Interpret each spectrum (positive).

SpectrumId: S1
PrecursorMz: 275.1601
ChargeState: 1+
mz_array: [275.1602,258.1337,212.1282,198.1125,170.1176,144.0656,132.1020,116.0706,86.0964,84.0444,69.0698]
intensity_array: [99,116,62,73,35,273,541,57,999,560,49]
annotation: ["precursor","C12H20NO5+ (NH3 lost)","C11H18NO3+ (CH5NO2 lost)","C10H16NO3+ (C2H7NO2 lost)","C9H16NO2+","C6H10NO3+","C6H14NO2+","C5H10NO2+","C5H12N+","C4H6NO+",null]
Annotation: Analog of gamma-Glutamylleucine (CC(C)CC(N=C(O)CCC(N)C(=O)O)C(=O)O); mass difference +14.0157, +CH2. Ion C12H23N2O5+, neutral C12H22N2O5. Likely change: one more CH2 (methylated form or homolog). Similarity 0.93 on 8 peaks. Observed at 2.8 min.

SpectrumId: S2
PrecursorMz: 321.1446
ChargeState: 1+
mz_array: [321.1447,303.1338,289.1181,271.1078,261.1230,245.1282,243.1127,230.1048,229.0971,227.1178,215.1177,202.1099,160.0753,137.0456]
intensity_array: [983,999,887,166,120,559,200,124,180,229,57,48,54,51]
annotation: ["precursor","C16H19N2O4+ (H2O lost)","C15H17N2O4+ (CH4O lost)","C15H15N2O3+ (CH6O2 lost)","C14H17N2O3+ (C2H4O2 lost)","C14H17N2O2+ (C2H4O3 lost)","C14H15N2O2+ (C2H6O3 lost)","C13H14N2O2+•","C13H13N2O2+ (C3H8O3 lost)","C14H15N2O+ (C2H6O4 lost)","C13H15N2O+",null,"C10H10NO+",null]
Annotation: Ion C16H21N2O5+, likely [M+H]+ of C16H20N2O5; structure open. Observed at 2.8 min.

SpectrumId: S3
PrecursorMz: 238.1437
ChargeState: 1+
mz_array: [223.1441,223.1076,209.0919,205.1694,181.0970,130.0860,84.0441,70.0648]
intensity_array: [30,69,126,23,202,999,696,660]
annotation: [null,null,null,null,null,"C6H12NO2+","C4H6NO+","C4H8N+"]
Annotation: The ion is C13H20NO3+. Observed at 2.9 min.

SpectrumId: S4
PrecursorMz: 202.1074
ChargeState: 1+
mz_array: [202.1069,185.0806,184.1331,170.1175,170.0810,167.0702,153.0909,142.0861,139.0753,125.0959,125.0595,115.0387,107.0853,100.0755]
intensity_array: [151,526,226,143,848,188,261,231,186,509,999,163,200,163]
annotation: ["precursor","C9H13O4+ (NH3 lost)",null,null,"C8H12NO3+ (CH4O lost)","C9H11O3+ (H2O + NH3 lost)",null,null,"C8H11O2+ (CH5NO2 lost)","C8H13O+ (CH3NO3 lost)","C7H9O2+ (C2H7NO2 lost)","C5H7O3+ (C4H9NO lost)","C8H11+ (CH5NO4 lost)",null]
Annotation: The ion is C9H16NO4+. Observed at 2.9 min.

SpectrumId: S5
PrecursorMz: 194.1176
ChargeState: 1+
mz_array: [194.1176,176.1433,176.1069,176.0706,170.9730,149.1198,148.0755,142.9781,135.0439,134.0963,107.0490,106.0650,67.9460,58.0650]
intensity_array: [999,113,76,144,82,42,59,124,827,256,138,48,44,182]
annotation: ["precursor",null,"C11H14NO+ (H2O lost)",null,null,null,"C9H10NO+ (C2H6O lost)",null,"C8H7O2+ (C3H9N lost)","C9H12N+ (C2H4O2 lost)","C7H7O+ (C4H9NO lost)","C7H8N+ (C4H8O2 lost)",null,"C3H8N+"]
Annotation: The ion is C11H16NO2+. Observed at 2.9 min.

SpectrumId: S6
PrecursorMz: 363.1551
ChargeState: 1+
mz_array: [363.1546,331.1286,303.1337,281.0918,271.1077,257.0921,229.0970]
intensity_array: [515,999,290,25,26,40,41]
annotation: ["precursor","C17H19N2O5+ (CH4O lost)","C16H19N2O4+ (C2H4O2 lost)",null,null,null,"C13H13N2O2+"]
Annotation: Ion C18H23N2O6+, likely [M+H]+ of C18H22N2O6; structure open. Observed at 2.9 min.

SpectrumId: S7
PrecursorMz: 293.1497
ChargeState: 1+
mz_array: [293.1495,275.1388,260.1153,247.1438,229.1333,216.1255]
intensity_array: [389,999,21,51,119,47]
annotation: ["precursor","C15H19N2O3+ (H2O lost)",null,"C14H19N2O2+ (CH2O2 lost)","C14H17N2O+ (CH2O2 + H2O lost)",null]
Annotation: Ion C15H21N2O4+, likely [M+H]+ of C15H20N2O4; structure open. Observed at 2.9 min.

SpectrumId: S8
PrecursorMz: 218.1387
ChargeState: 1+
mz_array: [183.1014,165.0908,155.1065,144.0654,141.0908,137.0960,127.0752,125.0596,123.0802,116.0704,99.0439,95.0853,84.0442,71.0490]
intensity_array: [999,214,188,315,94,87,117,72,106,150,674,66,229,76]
annotation: ["C10H15O3+ (H2O + NH3 lost)","C10H13O2+ (2 H2O + NH3 lost)","C9H15O2+ (CH5NO2 lost)",null,"C8H13O2+ (C2H7NO2 lost)","C9H13O+ (CH7NO3 lost)","C7H11O2+ (C3H9NO2 lost)","C7H9O2+ (C3H11NO2 lost)","C8H11O+ (C2H9NO3 lost)",null,"C5H7O2+","C7H11+",null,"C4H7O+"]
Annotation: The ion is C10H20NO4+. Observed at 3.0 min.

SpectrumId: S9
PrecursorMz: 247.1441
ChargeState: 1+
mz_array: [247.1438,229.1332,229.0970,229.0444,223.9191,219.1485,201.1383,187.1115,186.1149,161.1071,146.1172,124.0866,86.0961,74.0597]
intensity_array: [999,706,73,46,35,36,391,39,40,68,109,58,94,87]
annotation: ["precursor","C14H17N2O+ (H2O lost)",null,null,null,"C13H19N2O+ (CO lost)","C13H17N2+ (CH2O2 lost)","C13H15O+ (CH4N2O lost)",null,"C10H13N2+ (C4H6O2 lost)",null,null,"C5H12N+","C3H8NO+"]
Annotation: The ion is C14H19N2O2+. Observed at 3.2 min.

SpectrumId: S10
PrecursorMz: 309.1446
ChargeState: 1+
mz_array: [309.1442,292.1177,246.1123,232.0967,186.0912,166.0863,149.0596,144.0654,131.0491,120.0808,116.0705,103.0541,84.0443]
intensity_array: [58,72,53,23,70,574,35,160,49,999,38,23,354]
annotation: ["precursor","C15H18NO5+ (NH3 lost)","C14H16NO3+ (CH5NO2 lost)",null,"C12H12NO+","C9H12NO2+",null,"C6H10NO3+","C9H7O+","C8H10N+",null,null,"C4H6NO+"]
Annotation: Ion C15H21N2O5+, likely [M+H]+ of C15H20N2O5; structure open. Class: Carboxylic acids and derivatives. Observed at 3.2 min.
Structure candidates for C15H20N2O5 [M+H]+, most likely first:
  COC(=O)C(N)CCC(=O)NC(Cc1ccccc1)C(=O)O (in silico): 0.16
  other: 0.84

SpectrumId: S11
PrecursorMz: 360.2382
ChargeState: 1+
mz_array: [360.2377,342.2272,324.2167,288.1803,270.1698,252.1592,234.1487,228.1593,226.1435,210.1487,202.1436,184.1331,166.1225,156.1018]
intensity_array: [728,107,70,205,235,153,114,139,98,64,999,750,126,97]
annotation: ["precursor","C18H32NO5+ (H2O lost)","C18H30NO4+ (2 H2O lost)","C14H26NO5+ (C4H8O lost)","C14H24NO4+ (C4H10O2 lost)",null,null,"C12H22NO3+","C12H20NO3+","C12H20NO2+","C10H20NO3+","C10H18NO2+","C10H16NO+","C8H14NO2+"]
Annotation: Ion C18H34NO6+, likely [M+H]+ of C18H33NO6; structure open. Observed at 3.2 min.

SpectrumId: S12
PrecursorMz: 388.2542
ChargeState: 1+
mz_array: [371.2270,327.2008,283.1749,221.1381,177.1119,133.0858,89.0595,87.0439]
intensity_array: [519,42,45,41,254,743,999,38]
annotation: ["C16H35O9+ (NH3 lost)","C14H31O8+ from *OCCOCCOCCOCCOCCOCCOCCO","C12H27O7+ from *OCCOCCOCCOCCOCCOCCO",null,"C8H17O4+ from *CCOCCOCCOCCO","C6H13O3+ from *CCOCCOCCO","C4H9O2+ from *CCOCCO",null]
Annotation: [M+NH4]+ of C16H34O9: Octaethylene glycol, OCCOCCOCCOCCOCCOCCOCCOCCO. Class: Organooxygen compounds. Observed at 3.2 min.
Structure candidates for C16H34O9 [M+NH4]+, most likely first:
  Octaethylene glycol, OCCOCCOCCOCCOCCOCCOCCOCCO: 0.92
  other: 0.08

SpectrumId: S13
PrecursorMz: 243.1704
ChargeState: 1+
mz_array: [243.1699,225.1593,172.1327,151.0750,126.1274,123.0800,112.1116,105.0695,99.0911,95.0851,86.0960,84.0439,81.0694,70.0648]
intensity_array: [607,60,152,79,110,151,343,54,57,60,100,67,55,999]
annotation: ["precursor","C12H21N2O2+ (H2O lost)","C9H18NO2+ (C3H5NO lost)","C9H11O2+ (C3H12N2O lost)","C8H16N+","C8H11O+","C7H14N+","C8H9+","C5H11N2+","C7H11+","C5H12N+","C4H6NO+","C6H9+","C4H8N+"]
Annotation: Ion C12H23N2O3+, likely [M+H]+ of C12H22N2O3; structure open. Class: Carboxylic acids and derivatives. Observed at 3.4 min.

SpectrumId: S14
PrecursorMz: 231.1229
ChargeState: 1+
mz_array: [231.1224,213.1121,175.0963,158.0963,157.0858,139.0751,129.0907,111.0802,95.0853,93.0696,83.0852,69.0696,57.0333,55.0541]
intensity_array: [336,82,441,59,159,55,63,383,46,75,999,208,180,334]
annotation: ["precursor","C11H17O4+ (H2O lost)","C8H15O4+ (C3H4O lost)",null,"C8H13O3+ (C3H6O2 lost)","C8H11O2+ (C3H8O3 lost)","C7H13O2+","C7H11O+","C7H11+","C7H9+","C6H11+","C5H9+","C3H5O+","C4H7+"]
Annotation: The ion is C11H19O5+. Observed at 3.5 min.
Structure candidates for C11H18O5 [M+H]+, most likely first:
  8-(oxiran-2-ylmethoxy)-8-oxooctanoic acid, O=C(O)CCCCCCC(=O)OCC1CO1: 0.26
  other: 0.74

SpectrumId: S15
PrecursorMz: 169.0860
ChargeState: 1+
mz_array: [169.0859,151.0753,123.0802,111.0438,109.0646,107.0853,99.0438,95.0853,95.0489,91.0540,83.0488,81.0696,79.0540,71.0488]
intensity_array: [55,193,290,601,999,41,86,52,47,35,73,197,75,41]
annotation: ["precursor","C9H11O2+ (H2O lost)","C8H11O+ (CH2O2 lost)","C6H7O2+ (C3H6O lost)","C7H9O+ (C2H4O2 lost)","C8H11+ (CH2O3 lost)","C5H7O2+ (C4H6O lost)","C7H11+ (C2H2O3 lost)","C6H7O+ (C3H6O2 lost)",null,"C5H7O+ (C4H6O2 lost)","C6H9+ (C3H4O3 lost)","C6H7+ (C3H6O3 lost)","C4H7O+ (C5H6O2 lost)"]
Annotation: Ion C9H13O3+, likely [M+H]+ of C9H12O3; structure open. Observed at 3.5 min.
Structure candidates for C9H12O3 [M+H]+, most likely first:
  3-methyl-2-(3-oxobutyl)-2H-furan-5-one, CC(=O)CCC1OC(=O)C=C1C: 0.13
  3,5-dimethyl-5-(2-oxopropyl)furan-2-one, CC(=O)CC1(C)C=C(C)C(=O)O1: 0.05
  CC(=O)CCC1=C(C)COC1=O (in silico): 0.04
  other: 0.78

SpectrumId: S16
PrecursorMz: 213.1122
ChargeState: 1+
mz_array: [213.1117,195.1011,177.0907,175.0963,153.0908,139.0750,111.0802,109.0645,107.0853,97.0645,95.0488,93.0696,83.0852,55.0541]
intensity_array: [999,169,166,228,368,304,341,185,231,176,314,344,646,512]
annotation: ["precursor","C11H15O3+ (H2O lost)","C11H13O2+ (2 H2O lost)","C8H15O4+ (C3H2 lost)","C9H13O2+ (C2H4O2 lost)","C8H11O2+ (C3H6O2 lost)","C7H11O+","C7H9O+","C8H11+","C6H9O+","C6H7O+","C7H9+","C6H11+","C4H7+"]
Annotation: Level 4: C11H17O4+. Observed at 3.5 min.

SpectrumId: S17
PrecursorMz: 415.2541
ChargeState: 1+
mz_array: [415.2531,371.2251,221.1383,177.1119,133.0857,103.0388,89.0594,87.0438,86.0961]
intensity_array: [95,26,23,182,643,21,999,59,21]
annotation: ["precursor",null,"C10H21O5+","C8H17O4+","C6H13O3+",null,"C4H9O2+","C4H7O2+",null]
Annotation: Level 3: C18H38O10 | [M+H]+ | Nonaethylene glycol or isomer | OCCOCCOCCOCCOCCOCCOCCOCCOCCO. Compound class: Organooxygen compounds. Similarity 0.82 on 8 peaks. Observed at 3.5 min.

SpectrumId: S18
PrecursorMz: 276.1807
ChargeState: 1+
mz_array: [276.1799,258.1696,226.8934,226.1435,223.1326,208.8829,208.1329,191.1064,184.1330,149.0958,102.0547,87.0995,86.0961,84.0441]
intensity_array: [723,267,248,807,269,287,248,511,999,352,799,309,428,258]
annotation: ["precursor","C13H24NO4+ (H2O lost)",null,"C12H20NO3+ (CH6O2 lost)","C13H19O3+ (2 H2O + NH3 lost)",null,"C12H18NO2+ (CH8O3 lost)","C12H15O2+ (CH11NO3 lost)","C10H18NO2+ (C3H8O3 lost)","C10H13O+","C4H8NO2+",null,"C5H12N+","C4H6NO+"]
Annotation: Ion C13H26NO5+, likely [M+H]+ of C13H25NO5; structure open. Observed at 3.5 min.

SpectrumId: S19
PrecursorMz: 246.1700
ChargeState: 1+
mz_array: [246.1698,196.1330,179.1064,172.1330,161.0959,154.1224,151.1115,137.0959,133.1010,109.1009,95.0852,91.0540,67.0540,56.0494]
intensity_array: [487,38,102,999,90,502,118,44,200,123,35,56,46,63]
annotation: ["precursor",null,"C11H15O2+ (CH9NO2 lost)","C9H18NO2+ (C3H6O2 lost)","C11H13O+ (CH11NO3 lost)","C9H16NO+ (C3H8O3 lost)","C10H15O+ (C2H9NO3 lost)","C9H13O+","C10H13+","C8H13+",null,"C7H7+","C5H7+","C3H6N+"]
Annotation: The ion is C12H24NO4+. Observed at 3.5 min.

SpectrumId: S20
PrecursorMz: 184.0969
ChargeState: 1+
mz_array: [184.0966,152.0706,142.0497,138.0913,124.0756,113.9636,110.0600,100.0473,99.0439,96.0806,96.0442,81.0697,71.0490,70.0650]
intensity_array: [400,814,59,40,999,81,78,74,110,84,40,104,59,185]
annotation: ["precursor","C8H10NO2+ (CH4O lost)","C6H8NO3+ (C3H6 lost)","C8H12NO+ (CH2O2 lost)","C7H10NO+ (C2H4O2 lost)",null,"C6H8NO+ (C3H6O2 lost)",null,"C5H7O2+ (C4H7NO lost)","C6H10N+ (C3H4O3 lost)","C5H6NO+ (C4H8O2 lost)","C6H9+","C4H7O+","C4H8N+"]
Annotation: Ion C9H14NO3+, likely [M+H]+ of C9H13NO3; structure open. Observed at 3.6 min.

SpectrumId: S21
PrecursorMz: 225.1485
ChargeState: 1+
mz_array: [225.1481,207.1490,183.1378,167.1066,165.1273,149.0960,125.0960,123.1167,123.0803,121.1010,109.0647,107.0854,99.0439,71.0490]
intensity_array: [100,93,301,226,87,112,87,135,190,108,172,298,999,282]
annotation: ["precursor",null,"C11H19O2+ (C2H2O lost)","C10H15O2+ (C3H6O lost)","C11H17O+ (C2H4O2 lost)","C10H13O+ (C3H8O2 lost)","C8H13O+","C9H15+","C8H11O+","C9H13+","C7H9O+","C8H11+","C5H7O2+","C4H7O+"]
Annotation: The ion is C13H21O3+. Observed at 3.6 min.

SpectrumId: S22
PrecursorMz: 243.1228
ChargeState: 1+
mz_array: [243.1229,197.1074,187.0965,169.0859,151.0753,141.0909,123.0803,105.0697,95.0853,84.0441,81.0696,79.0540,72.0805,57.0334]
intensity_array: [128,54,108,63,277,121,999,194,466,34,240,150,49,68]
annotation: ["precursor",null,"C9H15O4+ (C3H4O lost)","C9H13O3+ (C3H6O2 lost)","C9H11O2+ (C3H8O3 lost)","C8H13O2+","C8H11O+","C8H9+","C7H11+",null,"C6H9+","C6H7+",null,"C3H5O+"]
Annotation: The ion is C12H19O5+. Observed at 3.6 min.

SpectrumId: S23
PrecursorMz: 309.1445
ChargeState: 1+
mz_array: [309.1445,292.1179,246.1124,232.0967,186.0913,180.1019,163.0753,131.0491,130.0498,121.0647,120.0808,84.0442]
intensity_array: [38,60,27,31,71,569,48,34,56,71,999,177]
annotation: ["precursor","C15H18NO5+ (NH3 lost)",null,null,"C12H12NO+","C10H14NO2+","C10H11O2+",null,"C5H8NO3+","C8H9O+","C8H10N+","C4H6NO+"]
Annotation: Ion C15H21N2O5+, likely [M+H]+ of C15H20N2O5; structure open. Class: Carboxylic acids and derivatives. Observed at 3.8 min.
Structure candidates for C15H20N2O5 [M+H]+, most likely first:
  COC(=O)C(Cc1ccccc1)NC(=O)CCC(N)C(=O)O (in silico): 0.23
  other: 0.77

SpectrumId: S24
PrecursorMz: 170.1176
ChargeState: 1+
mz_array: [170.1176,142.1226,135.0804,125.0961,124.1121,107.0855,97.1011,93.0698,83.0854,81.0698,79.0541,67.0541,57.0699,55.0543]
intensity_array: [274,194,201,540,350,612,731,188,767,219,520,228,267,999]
annotation: ["precursor",null,"C9H11O+ (H2O + NH3 lost)","C8H13O+ (CH3NO lost)","C8H14N+ (CH2O2 lost)","C8H11+ (CH5NO2 lost)","C7H13+ (C2H3NO2 lost)","C7H9+ (C2H7NO2 lost)","C6H11+ (C3H5NO2 lost)","C6H9+ (C3H7NO2 lost)","C6H7+ (C3H9NO2 lost)","C5H7+",null,"C4H7+"]
Annotation: Level 3: related to the [M+H-H2O]+ ion of Azelaic acid, O=C(O)CCCCCCCC(=O)O, with +HN -O (-0.9840 Da). That gives C9H16NO2+. Suggests O replaced by NH (such as acid to amide). The link is tentative. Observed at 3.8 min.

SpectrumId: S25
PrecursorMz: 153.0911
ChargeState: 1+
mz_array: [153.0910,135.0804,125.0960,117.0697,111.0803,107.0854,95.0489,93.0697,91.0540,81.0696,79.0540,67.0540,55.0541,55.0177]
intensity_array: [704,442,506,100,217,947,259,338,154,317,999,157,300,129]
annotation: ["precursor","C9H11O+ (H2O lost)","C8H13O+ (CO lost)","C9H9+ (2 H2O lost)","C7H11O+ (C2H2O lost)","C8H11+ (CH2O2 lost)","C6H7O+ (C3H6O lost)","C7H9+ (C2H4O2 lost)","C7H7+ (C2H6O2 lost)","C6H9+ (C3H4O2 lost)","C6H7+ (C3H6O2 lost)","C5H7+ (C4H6O2 lost)","C4H7+ (C5H6O2 lost)","C3H3O+ (C6H10O lost)"]
Annotation: The ion is C9H13O2+. May be an in-source fragment. Observed at 3.8 min.

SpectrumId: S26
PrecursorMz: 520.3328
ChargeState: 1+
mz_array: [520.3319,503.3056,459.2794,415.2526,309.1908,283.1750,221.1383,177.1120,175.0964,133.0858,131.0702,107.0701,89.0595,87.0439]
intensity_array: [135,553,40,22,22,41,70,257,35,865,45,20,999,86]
annotation: ["precursor","C22H47O12+ (NH3 lost)",null,null,null,null,"C10H21O5+","C8H17O4+","C8H15O4+","C6H13O3+","C6H11O3+",null,"C4H9O2+","C4H7O2+"]
Annotation: [M+NH4]+ of C22H46O12. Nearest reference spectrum undecaethylene glycol, OCCOCCOCCOCCOCCOCCOCCOCCOCCOCCOCCO; the fit is partial, so an isomer is as likely. (Organic oxygen compounds / Organooxygen compounds). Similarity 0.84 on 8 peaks. Observed at 3.9 min.

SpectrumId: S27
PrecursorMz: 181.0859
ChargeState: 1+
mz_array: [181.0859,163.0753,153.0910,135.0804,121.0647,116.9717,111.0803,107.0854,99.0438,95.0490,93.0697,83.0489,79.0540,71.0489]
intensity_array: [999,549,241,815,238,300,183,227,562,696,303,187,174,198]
annotation: ["precursor","C10H11O2+ (H2O lost)","C9H13O2+ (CO lost)","C9H11O+ (CH2O2 lost)","C8H9O+ (C2H4O2 lost)",null,"C7H11O+ (C3H2O2 lost)","C8H11+ (C2H2O3 lost)","C5H7O2+ (C5H6O lost)","C6H7O+ (C4H6O2 lost)","C7H9+ (C3H4O3 lost)","C5H7O+ (C5H6O2 lost)","C6H7+","C4H7O+"]
Annotation: The ion is C10H13O3+. Observed at 3.9 min.

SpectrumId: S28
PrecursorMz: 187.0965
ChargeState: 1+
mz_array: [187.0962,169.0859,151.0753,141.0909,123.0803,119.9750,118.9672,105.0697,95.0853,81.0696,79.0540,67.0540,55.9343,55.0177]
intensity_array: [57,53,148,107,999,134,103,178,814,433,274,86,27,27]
annotation: ["precursor","C9H13O3+ (H2O lost)","C9H11O2+ (2 H2O lost)","C8H13O2+ (CH2O2 lost)","C8H11O+ (CH2O2 + H2O lost)",null,null,"C8H9+ (CH6O4 lost)","C7H11+ (C2H4O4 lost)","C6H9+","C6H7+","C5H7+",null,null]
Annotation: The ion is C9H15O4+. Observed at 3.9 min.

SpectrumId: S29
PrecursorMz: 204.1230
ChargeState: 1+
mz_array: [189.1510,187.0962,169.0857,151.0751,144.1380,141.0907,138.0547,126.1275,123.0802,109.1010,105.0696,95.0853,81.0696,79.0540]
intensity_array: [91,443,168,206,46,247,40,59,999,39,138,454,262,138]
annotation: [null,"C9H15O4+ (NH3 lost)","C9H13O3+ (H2O + NH3 lost)","C9H11O2+ (2 H2O + NH3 lost)",null,"C8H13O2+ (CH5NO2 lost)",null,null,"C8H11O+ (CH7NO3 lost)",null,"C8H9+ (CH9NO4 lost)","C7H11+","C6H9+","C6H7+"]
Annotation: The ion is C9H18NO4+. Observed at 3.9 min.

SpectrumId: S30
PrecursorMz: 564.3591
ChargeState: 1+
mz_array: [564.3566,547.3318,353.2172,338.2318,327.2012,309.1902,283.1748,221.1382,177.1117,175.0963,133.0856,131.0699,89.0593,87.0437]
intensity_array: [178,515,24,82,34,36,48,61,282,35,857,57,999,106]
annotation: ["precursor","C24H51O13+ (NH3 lost)",null,null,null,"C14H29O7+",null,"C10H21O5+","C8H17O4+","C8H15O4+","C6H13O3+","C6H11O3+","C4H9O2+","C4H7O2+"]
Annotation: Formula C24H50O13, ion [M+NH4]+. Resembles dodecaethylene glycol (OCCOCCOCCOCCOCCOCCOCCOCCOCCOCCOCCOCCO) but not peak for peak; possibly an isomer. Class: Organic oxygen compounds / Organooxygen compounds. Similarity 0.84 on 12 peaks. Observed at 4.0 min.

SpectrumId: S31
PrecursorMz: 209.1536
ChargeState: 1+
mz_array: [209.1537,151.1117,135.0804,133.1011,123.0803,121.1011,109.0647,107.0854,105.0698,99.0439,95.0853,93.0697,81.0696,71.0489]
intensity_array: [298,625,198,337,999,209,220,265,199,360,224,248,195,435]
annotation: ["precursor","C10H15O+ (C3H6O lost)","C9H11O+ (C4H10O lost)","C10H13+ (C3H8O2 lost)","C8H11O+ (C5H10O lost)","C9H13+ (C4H8O2 lost)","C7H9O+","C8H11+","C8H9+","C5H7O2+","C7H11+","C7H9+","C6H9+","C4H7O+"]
Annotation: The ion is C13H21O2+. Observed at 4.0 min.

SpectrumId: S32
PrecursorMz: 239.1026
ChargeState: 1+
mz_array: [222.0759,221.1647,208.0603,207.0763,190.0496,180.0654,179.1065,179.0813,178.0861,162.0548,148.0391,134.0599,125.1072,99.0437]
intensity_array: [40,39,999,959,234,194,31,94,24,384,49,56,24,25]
annotation: ["C11H12NO4+ (NH3 lost)",null,"C10H10NO4+ (CH5N lost)","C10H11N2O3+ (CH4O lost)","C10H8NO3+ (CH7NO lost)","C9H10NO3+ (C2H5NO lost)",null,"C9H11N2O2+ (C2H4O2 lost)",null,"C9H8NO2+ (C2H7NO2 lost)","C8H6NO2+ (C3H9NO2 lost)","C8H8NO+",null,null]
Annotation: The ion is C11H15N2O4+. Observed at 4.1 min.

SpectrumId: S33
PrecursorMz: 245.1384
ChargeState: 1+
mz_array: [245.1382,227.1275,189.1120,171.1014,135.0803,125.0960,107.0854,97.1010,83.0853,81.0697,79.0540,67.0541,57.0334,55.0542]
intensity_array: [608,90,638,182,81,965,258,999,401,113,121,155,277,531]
annotation: ["precursor","C12H19O4+ (H2O lost)","C9H17O4+ (C3H4O lost)","C9H15O3+ (C3H6O2 lost)","C9H11O+","C8H13O+","C8H11+","C7H13+","C6H11+","C6H9+","C6H7+","C5H7+","C3H5O+","C4H7+"]
Annotation: The ion is C12H21O5+. Observed at 4.1 min.

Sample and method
Mass spectrometer: Orbitrap Fusion Lumos
Method: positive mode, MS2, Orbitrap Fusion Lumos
Material: algal extract
Study: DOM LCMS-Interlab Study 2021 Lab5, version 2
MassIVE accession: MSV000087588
